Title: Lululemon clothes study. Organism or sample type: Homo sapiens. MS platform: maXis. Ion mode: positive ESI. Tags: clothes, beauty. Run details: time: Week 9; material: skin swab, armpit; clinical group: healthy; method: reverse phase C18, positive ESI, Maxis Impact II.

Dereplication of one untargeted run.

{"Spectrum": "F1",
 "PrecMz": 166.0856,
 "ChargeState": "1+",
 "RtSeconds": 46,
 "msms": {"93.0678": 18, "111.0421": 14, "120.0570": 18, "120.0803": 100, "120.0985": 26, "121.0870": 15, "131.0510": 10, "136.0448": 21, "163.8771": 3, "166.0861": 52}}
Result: Ion formula C9H12NO2+; adduct and structure open. Estimated probability 1.00.
Ranked candidates for C9H8O2 [M+NH4]+: Cinnamic acid, O=C(O)C=Cc1ccccc1 (30%) | something else (70%)
Peaks: 120.0803 C8H10N+ | 131.0510 C9H7O+ | 166.0861 C9H12NO2+ precursor

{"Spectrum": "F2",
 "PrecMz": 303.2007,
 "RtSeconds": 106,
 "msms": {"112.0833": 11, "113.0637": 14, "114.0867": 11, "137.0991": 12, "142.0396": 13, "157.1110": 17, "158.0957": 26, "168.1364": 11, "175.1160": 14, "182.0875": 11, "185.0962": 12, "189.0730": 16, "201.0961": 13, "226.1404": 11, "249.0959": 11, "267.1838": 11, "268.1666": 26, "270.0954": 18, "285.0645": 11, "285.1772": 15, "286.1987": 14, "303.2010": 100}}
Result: Not annotated.

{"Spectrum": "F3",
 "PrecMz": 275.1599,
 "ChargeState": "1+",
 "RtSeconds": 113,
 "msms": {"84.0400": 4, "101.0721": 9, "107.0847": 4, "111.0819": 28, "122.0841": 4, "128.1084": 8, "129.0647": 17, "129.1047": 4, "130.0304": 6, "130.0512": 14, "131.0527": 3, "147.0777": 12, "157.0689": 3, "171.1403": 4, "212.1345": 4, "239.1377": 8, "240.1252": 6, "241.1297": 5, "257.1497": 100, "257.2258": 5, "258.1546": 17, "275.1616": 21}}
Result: Ion formula C12H23N2O5+; adduct and structure open. Estimated probability 0.99.
Peaks: 101.0721 C4H9N2O+ | 111.0819 C7H11O+ | 128.1084 C7H14NO+ | 129.0647 C5H9N2O2+ | 130.0512 C5H8NO3+ | 147.0777 C5H11N2O3+ | 239.1377 C12H19N2O3+ | 240.1252 C12H18NO4+ | 257.1497 C12H21N2O4+ | 275.1616 C12H23N2O5+ precursor

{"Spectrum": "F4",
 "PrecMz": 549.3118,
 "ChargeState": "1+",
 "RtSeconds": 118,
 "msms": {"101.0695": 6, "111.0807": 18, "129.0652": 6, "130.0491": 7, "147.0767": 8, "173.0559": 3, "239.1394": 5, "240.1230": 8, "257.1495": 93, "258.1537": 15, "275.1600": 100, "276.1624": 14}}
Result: Ion formula C24H45N4O10+; adduct and structure open. Estimated probability 0.96.
Peaks: 101.0695 C4H9N2O+ | 111.0807 C7H11O+ | 129.0652 C5H9N2O2+ | 130.0491 C5H8NO3+ | 147.0767 C5H11N2O3+ | 239.1394 C12H19N2O3+ | 240.1230 C12H18NO4+ | 257.1495 C12H21N2O4+ | 275.1600 C12H23N2O5+

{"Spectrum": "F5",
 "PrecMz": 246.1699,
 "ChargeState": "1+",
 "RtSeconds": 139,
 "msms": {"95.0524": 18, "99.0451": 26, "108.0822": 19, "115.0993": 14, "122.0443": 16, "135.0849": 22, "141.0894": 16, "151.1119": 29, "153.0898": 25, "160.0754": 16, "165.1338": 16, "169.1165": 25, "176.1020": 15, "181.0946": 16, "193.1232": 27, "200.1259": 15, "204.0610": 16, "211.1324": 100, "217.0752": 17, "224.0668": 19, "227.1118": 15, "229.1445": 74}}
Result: Ion formula C12H24NO4+; adduct and structure open. Estimated probability 0.92.
Peaks: 99.0451 C5H7O2+ | 141.0894 C8H13O2+ | 151.1119 C10H15O+ | 153.0898 C9H13O2+ | 193.1232 C12H17O2+ | 200.1259 C10H18NO3+ | 211.1324 C12H19O3+ | 229.1445 C12H21O4+

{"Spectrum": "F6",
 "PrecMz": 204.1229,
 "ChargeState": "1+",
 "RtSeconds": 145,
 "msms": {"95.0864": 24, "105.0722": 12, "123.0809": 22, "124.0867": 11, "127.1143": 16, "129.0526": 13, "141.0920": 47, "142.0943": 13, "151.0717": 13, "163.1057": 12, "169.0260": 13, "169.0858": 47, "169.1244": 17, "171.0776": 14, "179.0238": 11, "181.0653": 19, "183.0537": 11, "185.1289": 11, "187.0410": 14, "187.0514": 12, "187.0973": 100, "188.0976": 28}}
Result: Ion formula C9H18NO4+; adduct and structure open. Estimated probability 0.96.
Peaks: 95.0864 C7H11+ | 123.0809 C8H11O+ | 141.0920 C8H13O2+ | 169.0858 C9H13O3+ | 187.0973 C9H15O4+

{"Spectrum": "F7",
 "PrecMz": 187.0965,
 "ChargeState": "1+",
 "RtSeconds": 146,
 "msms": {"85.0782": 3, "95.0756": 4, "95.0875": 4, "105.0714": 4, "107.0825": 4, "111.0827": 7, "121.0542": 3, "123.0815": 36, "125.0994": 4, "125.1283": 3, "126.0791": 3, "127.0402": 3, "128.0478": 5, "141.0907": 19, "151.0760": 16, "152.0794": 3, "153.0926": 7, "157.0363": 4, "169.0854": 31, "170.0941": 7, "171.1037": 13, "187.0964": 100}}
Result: Ion formula C9H15O4+; adduct and structure open. Estimated probability 0.99.
Peaks: 95.0875 C7H11+ | 105.0714 C8H9+ | 123.0815 C8H11O+ | 127.0402 C6H7O3+ | 141.0907 C8H13O2+ | 151.0760 C9H11O2+ | 169.0854 C9H13O3+ | 187.0964 C9H15O4+ precursor

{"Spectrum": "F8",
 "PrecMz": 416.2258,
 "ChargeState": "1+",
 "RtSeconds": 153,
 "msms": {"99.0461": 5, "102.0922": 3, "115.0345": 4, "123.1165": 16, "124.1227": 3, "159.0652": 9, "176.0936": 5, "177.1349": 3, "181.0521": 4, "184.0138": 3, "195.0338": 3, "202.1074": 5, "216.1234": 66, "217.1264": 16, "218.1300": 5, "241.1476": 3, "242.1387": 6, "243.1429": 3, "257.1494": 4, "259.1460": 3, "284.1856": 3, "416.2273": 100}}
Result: Ion C20H34NO8+, likely [M+H]+ of C20H33NO8; structure open. Estimated probability 0.93.
Ranked candidates for C20H33NO8 [M+H]+: COC(=O)CCC(=O)OCCN1C(C)(C)CC(OC(=O)CCC(=O)O)CC1(C)C (in silico) (17%) | something else (83%)
Peaks: 102.0922 C5H12NO+ | 123.1165 C9H15+ | 159.0652 C7H11O4+ | 176.0936 C7H14NO4+ | 202.1074 C9H16NO4+ | 216.1234 C10H18NO4+ | 242.1387 C12H20NO4+ | 284.1856 C15H26NO4+ | 416.2273 C20H34NO8+ precursor

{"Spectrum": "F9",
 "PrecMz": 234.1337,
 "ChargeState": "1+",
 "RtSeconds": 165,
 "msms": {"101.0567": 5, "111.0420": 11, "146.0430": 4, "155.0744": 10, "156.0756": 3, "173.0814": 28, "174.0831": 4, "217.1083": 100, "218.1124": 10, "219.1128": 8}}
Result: Ion formula C10H20NO5+; adduct and structure open. Estimated probability 1.00.
Peaks: 173.0814 C8H13O4+ | 217.1083 C10H17O5+

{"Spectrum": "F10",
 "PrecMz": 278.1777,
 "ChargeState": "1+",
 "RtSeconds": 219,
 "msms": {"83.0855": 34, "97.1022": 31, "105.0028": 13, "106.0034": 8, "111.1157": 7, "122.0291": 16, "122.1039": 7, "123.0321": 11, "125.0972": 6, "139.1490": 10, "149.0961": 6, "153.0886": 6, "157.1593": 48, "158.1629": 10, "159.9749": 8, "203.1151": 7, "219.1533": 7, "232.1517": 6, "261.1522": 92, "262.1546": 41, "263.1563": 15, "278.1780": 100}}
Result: Ion formula C13H28NO3S+; adduct and structure open. Estimated probability 0.94.
Peaks: 83.0855 C6H11+ | 97.1022 C7H13+ | 111.1157 C8H15+ | 125.0972 C8H13O+ | 139.1490 C10H19+ | 149.0961 C10H13O+ | 157.1593 C10H21O+ | 261.1522 C13H25O3S+ | 278.1780 C13H28NO3S+ precursor

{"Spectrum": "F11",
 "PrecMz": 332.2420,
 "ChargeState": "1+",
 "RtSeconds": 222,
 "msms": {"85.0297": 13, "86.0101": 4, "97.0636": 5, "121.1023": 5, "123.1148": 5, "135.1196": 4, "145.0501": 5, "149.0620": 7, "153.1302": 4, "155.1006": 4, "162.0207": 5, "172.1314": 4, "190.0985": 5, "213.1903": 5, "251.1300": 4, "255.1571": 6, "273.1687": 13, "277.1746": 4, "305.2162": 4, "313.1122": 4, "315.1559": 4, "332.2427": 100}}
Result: [M+H]+ of CAR 10:0;O, C17H33NO5 (rule-based lipid annotation).
Peaks: 85.0297 C4H5O2+ | 97.0636 C6H9O+ | 121.1023 C9H13+ | 145.0501 C6H9O4+ | 172.1314 C9H18NO2+ | 255.1571 C14H23O4+ | 273.1687 C14H25O5+ | 332.2427 C17H34NO5+ precursor

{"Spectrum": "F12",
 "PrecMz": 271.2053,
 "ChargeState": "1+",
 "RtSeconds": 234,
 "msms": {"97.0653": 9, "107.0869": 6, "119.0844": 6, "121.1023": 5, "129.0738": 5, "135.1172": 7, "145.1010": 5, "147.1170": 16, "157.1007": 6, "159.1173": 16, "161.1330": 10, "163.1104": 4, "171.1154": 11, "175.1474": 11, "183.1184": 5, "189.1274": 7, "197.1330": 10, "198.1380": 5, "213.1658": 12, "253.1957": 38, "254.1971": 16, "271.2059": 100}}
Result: Ion formula C19H27O+; adduct and structure open. Likely class: Steroids and steroid derivatives. Estimated probability 1.00.
Peaks: 97.0653 C6H9O+ | 107.0869 C8H11+ | 119.0844 C9H11+ | 121.1023 C9H13+ | 135.1172 C10H15+ | 145.1010 C11H13+ | 147.1170 C11H15+ | 157.1007 C12H13+ | 159.1173 C12H15+ | 161.1330 C12H17+ | 163.1104 C11H15O+ | 171.1154 C13H15+ | 175.1474 C13H19+ | 183.1184 C14H15+ | 189.1274 C13H17O+ | 197.1330 C15H17+ | 213.1658 C16H21+ | 253.1957 C19H25+ | 271.2059 C19H27O+ precursor

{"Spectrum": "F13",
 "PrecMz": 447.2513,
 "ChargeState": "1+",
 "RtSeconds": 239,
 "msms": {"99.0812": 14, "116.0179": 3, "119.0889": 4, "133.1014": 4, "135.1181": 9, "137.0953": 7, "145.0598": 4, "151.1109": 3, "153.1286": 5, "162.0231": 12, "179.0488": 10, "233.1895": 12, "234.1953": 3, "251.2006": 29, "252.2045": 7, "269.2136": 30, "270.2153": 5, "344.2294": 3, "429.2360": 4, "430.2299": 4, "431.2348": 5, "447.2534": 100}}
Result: Ion C21H39N2O6S+, likely [M+H]+ of C21H38N2O6S; structure open. Likely class: Carboxylic acids and derivatives. Estimated probability 0.90.
Peaks: 99.0812 C6H11O+ | 116.0179 C4H6NOS+ | 119.0889 C6H15S+ | 133.1014 C10H13+ | 135.1181 C10H15+ | 137.0953 C9H13O+ | 145.0598 C5H9N2O3+ | 151.1109 C10H15O+ | 153.1286 C10H17O+ | 162.0231 C5H8NO3S+ | 233.1895 C16H25O+ | 251.2006 C16H27O2+ | 430.2299 C21H36NO6S+ | 447.2534 C21H39N2O6S+ precursor

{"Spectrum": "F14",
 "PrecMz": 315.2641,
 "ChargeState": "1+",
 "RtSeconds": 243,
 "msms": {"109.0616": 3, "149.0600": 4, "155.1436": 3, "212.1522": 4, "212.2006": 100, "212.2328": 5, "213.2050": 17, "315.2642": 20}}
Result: Ion formula C17H35N2O3+; adduct and structure open. Estimated probability 0.99.
Ranked candidates for C17H34N2O3 [M+H]+: 2-[3-(decanoylamino)propyl-dimethylazaniumyl]acetate, CCCCCCCCCC(=O)NCCC[N+](C)(C)CC(=O)[O-] (53%) | something else (47%)
Peaks: 149.0600 C9H9O2+ | 212.2006 C13H26NO+ | 315.2642 C17H35N2O3+ precursor

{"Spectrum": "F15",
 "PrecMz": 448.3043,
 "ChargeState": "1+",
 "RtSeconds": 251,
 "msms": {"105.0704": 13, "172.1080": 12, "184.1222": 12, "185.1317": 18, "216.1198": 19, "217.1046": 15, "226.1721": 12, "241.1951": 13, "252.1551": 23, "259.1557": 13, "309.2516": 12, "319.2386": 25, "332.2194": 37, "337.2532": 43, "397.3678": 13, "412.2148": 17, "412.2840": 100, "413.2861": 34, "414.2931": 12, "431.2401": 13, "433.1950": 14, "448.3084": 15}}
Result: Ion formula C26H42NO5+; adduct and structure open. Estimated probability 0.96.
Ranked candidates for C26H43NO6 [M+H-H2O]+: CC(CCC(=O)NCC(=O)O)C1CCC2C3CC(O)C4CC(O)CCC4(C)C3CC(O)C12C (29%) | something else (71%)
Peaks: 105.0704 C8H9+ | 185.1317 C14H17+ | 217.1046 C10H17O5+ | 241.1951 C18H25+ | 259.1557 C13H23O5+ | 319.2386 C24H31+ | 332.2194 C20H30NO3+ | 337.2532 C24H33O+ | 412.2840 C26H38NO3+ | 448.3084 C26H42NO5+ precursor

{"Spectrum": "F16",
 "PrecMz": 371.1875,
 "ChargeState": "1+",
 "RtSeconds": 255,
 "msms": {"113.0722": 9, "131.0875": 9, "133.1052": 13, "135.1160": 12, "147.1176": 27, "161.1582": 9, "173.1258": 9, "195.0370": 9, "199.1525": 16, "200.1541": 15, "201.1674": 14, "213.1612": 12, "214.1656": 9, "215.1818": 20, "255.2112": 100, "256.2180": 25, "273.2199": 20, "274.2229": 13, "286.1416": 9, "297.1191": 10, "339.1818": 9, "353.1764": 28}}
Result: Ion formula C19H31O5S+; adduct and structure open. Estimated probability 0.96.
Peaks: 131.0875 C7H15S+ | 133.1052 C7H17S+ | 135.1160 C10H15+ | 147.1176 C11H15+ | 199.1525 C12H23S+ | 201.1674 C12H25S+ | 255.2112 C16H31S+ | 273.2199 C19H29O+ | 297.1191 C15H21O4S+ | 353.1764 C19H29O4S+

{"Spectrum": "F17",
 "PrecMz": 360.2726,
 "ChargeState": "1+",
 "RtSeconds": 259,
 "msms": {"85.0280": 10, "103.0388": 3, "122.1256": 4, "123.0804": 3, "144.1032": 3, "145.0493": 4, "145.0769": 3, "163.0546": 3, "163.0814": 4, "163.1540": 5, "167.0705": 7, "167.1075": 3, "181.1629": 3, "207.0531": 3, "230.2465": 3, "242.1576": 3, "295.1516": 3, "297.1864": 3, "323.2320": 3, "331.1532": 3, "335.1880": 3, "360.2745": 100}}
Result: Level 3: CAR 12:0;O | C19H37NO5 | [M+H]+.
Peaks: 85.0280 C4H5O2+ | 103.0388 C4H7O3+ | 123.0804 C8H11O+ | 144.1032 C7H14NO2+ | 145.0493 C6H9O4+ | 167.0705 C9H11O3+ | 167.1075 C10H15O2+ | 230.2465 C14H32NO+ | 360.2745 C19H38NO5+ precursor

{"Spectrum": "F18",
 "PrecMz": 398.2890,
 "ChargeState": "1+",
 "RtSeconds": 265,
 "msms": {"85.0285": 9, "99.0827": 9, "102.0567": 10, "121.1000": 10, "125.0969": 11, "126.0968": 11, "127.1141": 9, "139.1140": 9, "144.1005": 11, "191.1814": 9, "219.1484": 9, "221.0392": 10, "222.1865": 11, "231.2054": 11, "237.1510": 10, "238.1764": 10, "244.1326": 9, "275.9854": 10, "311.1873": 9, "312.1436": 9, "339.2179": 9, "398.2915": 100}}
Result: Fragments are those of a acylcarnitine. Mass fits CAR 15:2;O, C22H39NO5, as [M+H]+.
Peaks: 85.0285 C4H5O2+ | 102.0567 C4H8NO2+ | 121.1000 C9H13+ | 125.0969 C8H13O+ | 144.1005 C7H14NO2+ | 191.1814 C14H23+ | 222.1865 C14H24NO+ | 237.1510 C14H21O3+ | 311.1873 C17H27O5+ | 339.2179 C19H31O5+ | 398.2915 C22H40NO5+ precursor

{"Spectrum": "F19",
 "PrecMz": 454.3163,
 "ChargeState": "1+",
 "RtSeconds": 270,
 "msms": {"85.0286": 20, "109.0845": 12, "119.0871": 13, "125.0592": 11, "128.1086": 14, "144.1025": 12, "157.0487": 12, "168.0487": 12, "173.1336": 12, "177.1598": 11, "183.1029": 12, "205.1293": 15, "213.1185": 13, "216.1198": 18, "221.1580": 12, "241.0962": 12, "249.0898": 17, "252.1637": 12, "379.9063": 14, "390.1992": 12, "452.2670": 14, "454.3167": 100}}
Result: Level 3: CAR 18:3;O2 | C25H43NO6 | [M+H]+. Only the carbons, unsaturation and extra oxygens of the chain are known.
Peaks: 85.0286 C4H5O2+ | 119.0871 C9H11+ | 125.0592 C7H9O2+ | 128.1086 C7H14NO+ | 144.1025 C7H14NO2+ | 157.0487 C7H9O4+ | 168.0487 C4H10NO6+ | 173.1336 C13H17+ | 183.1029 C10H15O3+ | 454.3167 C25H44NO6+ precursor

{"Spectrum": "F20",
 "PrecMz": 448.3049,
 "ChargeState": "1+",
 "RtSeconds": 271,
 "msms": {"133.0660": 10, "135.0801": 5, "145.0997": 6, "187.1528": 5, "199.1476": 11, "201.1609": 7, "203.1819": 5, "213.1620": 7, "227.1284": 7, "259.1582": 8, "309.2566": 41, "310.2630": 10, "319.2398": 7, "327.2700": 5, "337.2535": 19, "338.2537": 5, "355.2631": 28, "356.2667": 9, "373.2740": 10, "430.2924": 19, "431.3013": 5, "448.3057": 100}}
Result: Ion C26H42NO5+, likely [M+H]+ of C26H41NO5; structure open. Estimated probability 0.93.
Ranked candidates for C26H41NO5 [M+H]+: CC(CCC(=O)NCC(=O)O)C1CCC2C3CCC4CC(O)CCC4(C)C3CC(=O)C12C (in silico) (15%) | 7-oxo-glycolithocholate, CC(CCC(=O)NCC(=O)O)C1CCC2C3C(=O)CC4CC(O)CCC4(C)C3CCC12C (3%) | something else (82%)
Peaks: 133.0660 C9H9O+ | 135.0801 C9H11O+ | 145.0997 C11H13+ | 199.1476 C15H19+ | 203.1819 C15H23+ | 213.1620 C16H21+ | 227.1284 C12H19O4+ | 309.2566 C23H33+ | 319.2398 C24H31+ | 327.2700 C23H35O+ | 337.2535 C24H33O+ | 355.2631 C24H35O2+ | 373.2740 C24H37O3+ | 430.2924 C26H40NO4+ | 448.3057 C26H42NO5+ precursor

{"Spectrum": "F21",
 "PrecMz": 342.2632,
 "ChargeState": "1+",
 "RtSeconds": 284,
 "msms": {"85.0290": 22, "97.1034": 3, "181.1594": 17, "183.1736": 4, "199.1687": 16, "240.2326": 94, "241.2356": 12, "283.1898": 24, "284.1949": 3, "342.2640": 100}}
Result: Ion formula C19H36NO4+; adduct and structure open. Estimated probability 1.00.
Peaks: 85.0290 C4H5O2+ | 181.1594 C12H21O+ | 199.1687 C12H23O2+ | 240.2326 C15H30NO+ | 283.1898 C16H27O4+ | 342.2640 C19H36NO4+ precursor

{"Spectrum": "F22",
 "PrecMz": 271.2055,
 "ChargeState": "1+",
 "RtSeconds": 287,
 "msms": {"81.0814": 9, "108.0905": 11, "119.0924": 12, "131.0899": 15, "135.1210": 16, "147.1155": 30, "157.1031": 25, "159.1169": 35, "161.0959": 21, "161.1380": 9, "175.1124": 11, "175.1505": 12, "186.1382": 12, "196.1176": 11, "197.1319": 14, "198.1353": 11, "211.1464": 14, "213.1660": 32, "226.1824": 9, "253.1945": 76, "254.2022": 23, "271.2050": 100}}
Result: Ion formula C19H27O+; adduct and structure open. Estimated probability 0.97.
Peaks: 147.1155 C11H15+ | 157.1031 C12H13+ | 159.1169 C12H15+ | 161.0959 C11H13O+ | 175.1124 C12H15O+ | 197.1319 C15H17+ | 211.1464 C16H19+ | 213.1660 C16H21+ | 253.1945 C19H25+ | 271.2050 C19H27O+ precursor

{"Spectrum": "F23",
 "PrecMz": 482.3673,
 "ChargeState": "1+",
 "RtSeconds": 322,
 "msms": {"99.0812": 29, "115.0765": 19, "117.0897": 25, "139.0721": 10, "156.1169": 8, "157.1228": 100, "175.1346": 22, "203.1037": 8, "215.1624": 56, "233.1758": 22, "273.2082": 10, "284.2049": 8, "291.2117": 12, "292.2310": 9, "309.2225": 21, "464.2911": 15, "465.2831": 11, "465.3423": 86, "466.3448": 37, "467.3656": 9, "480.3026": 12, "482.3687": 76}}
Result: Ion C24H52NO8+, likely [M+NH4]+ of C24H48O8; structure open. Estimated probability 0.92.
Ranked candidates for C24H48O8 [M+NH4]+: CCC(C)(C)C(=O)OCCCOCCCOCCCOCCCOCCCOCCCO (10%) | C=CCOCC(C)OCC(C)OCC(C)OCC(C)OCC(C)OCC(C)OCC(C)O (in silico) (9%) | something else (81%)
Peaks: 99.0812 C6H11O+ | 115.0765 C6H11O2+ | 117.0897 C6H13O2+ | 157.1228 C9H17O2+ | 175.1346 C9H19O3+ | 215.1624 C12H23O3+ | 233.1758 C12H25O4+ | 465.3423 C24H49O8+ | 482.3687 C24H52NO8+ precursor

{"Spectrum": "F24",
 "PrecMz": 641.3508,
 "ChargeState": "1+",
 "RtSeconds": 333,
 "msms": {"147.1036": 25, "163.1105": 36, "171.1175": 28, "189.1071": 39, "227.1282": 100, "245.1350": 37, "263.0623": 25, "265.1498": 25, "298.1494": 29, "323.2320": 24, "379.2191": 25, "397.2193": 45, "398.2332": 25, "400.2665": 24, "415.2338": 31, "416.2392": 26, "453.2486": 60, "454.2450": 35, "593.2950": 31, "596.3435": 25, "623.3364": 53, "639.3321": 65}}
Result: Best formula C38H45FN4O4 as [M+H]+; not identified further.
Peaks: 147.1036 C5H12FN4+ | 189.1071 C13H14F+ | 398.2332 C24H32NO4+ | 593.2950 C36H38FN4O3+ | 596.3435 C37H46N3O4+ | 623.3364 C38H44FN4O3+

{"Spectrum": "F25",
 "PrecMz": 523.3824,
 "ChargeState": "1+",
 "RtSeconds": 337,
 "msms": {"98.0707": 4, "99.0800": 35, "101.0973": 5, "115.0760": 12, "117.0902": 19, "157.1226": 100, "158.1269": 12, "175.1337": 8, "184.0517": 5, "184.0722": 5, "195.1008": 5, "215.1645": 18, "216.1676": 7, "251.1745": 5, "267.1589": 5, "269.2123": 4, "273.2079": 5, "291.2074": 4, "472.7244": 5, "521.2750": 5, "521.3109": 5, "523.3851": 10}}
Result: Ion C27H55O9+, likely [M+H]+ of C27H54O9; structure open. Likely class: Organooxygen compounds. Estimated probability 0.91.
Ranked candidates for C27H54O9 [M+H]+: C=CCOCC(C)OCC(C)OCC(C)OCC(C)OCC(C)OCC(C)OCC(C)OCC(C)O (in silico) (14%) | C=CCOC(C)COC(C)COC(C)COC(C)COC(C)COC(C)COC(C)COC(C)CO (in silico) (4%) | something else (82%)
Peaks: 99.0800 C6H11O+ | 101.0973 C6H13O+ | 115.0760 C6H11O2+ | 117.0902 C6H13O2+ | 157.1226 C9H17O2+ | 175.1337 C9H19O3+ | 195.1008 C11H15O3+ | 215.1645 C12H23O3+ | 267.1589 C15H23O4+ | 269.2123 C16H29O3+ | 273.2079 C15H29O4+ | 523.3851 C27H55O9+ precursor
